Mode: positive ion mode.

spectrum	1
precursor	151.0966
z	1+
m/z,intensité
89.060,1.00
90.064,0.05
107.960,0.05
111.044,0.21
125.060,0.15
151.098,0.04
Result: Ion C6H15O4+, likely [M+H]+ of C6H14O4; structure open. Confidence 0.91. RT = 0.5 min.
Peak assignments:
89.060 = C4H9O2+ loss of C2H6O2
151.098 = C6H15O4+ (precursor)
Chance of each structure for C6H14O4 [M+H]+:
Triethylene glycol, OCCOCCOCCO, p=0.46
none of these, p=0.54

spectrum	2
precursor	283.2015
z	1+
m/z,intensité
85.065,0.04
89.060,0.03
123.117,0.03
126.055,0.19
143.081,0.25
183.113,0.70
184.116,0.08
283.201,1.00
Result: Ion C15H27N2O3+, likely [M+H]+ of C15H26N2O3; structure open. Confidence 0.94. RT = 0.6 min.
Peak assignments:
85.065 = C5H9O+ loss of C10H18N2O2
126.055 = C6H8NO2+ loss of C9H19NO
143.081 = C6H11N2O2+ loss of C9H16O
183.113 = C9H15N2O2+ loss of C6H12O
283.201 = C15H27N2O3+ (precursor)
Chance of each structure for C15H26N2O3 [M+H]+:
CC1(C)CC(O)CC(C)(C)N1CCN1C(=O)CCC1=O (in silico), p=0.14
none of these, p=0.86

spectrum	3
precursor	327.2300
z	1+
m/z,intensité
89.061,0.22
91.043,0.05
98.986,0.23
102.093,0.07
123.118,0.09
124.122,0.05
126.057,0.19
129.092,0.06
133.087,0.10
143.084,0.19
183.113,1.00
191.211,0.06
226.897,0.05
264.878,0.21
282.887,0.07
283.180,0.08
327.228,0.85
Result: Not annotated. RT = 0.7 min

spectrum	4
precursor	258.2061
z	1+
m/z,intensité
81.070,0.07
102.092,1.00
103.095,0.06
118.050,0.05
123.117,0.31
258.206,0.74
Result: Ion C14H28NO3+, likely [M+H]+ of C14H27NO3; structure open. Confidence 0.77. RT = 1.7 min.
Peak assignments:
81.070 = C6H9+ loss of C8H19NO3
102.092 = C5H12NO+ loss of C9H16O2
118.050 = C4H8NO3+ loss of C10H20
258.206 = C14H28NO3+ (precursor)
Chance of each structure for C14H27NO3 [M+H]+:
CCC(=O)OC1CC(C)(C)N(CCO)C(C)(C)C1 (in silico), p=0.06
CCOC(=O)C1CC(C)(C)N(CCO)C(C)(C)C1, p=0.06
none of these, p=0.88

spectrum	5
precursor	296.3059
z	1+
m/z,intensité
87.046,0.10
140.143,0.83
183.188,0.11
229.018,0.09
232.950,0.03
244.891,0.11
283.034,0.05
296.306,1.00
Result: Composition C18H38N3+; not identified further. Confidence 0.98. RT = 0.7 min.
Peak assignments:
140.143 = C9H18N+ loss of C9H20N2
296.306 = C18H38N3+ (precursor)

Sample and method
Listed for the study as a whole: Homo sapiens, environmental samples
Instrument: Orbitrap (Q-Exactive)
Study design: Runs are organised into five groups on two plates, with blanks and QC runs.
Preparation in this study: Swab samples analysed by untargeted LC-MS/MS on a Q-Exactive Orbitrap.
Material: swab
MassIVE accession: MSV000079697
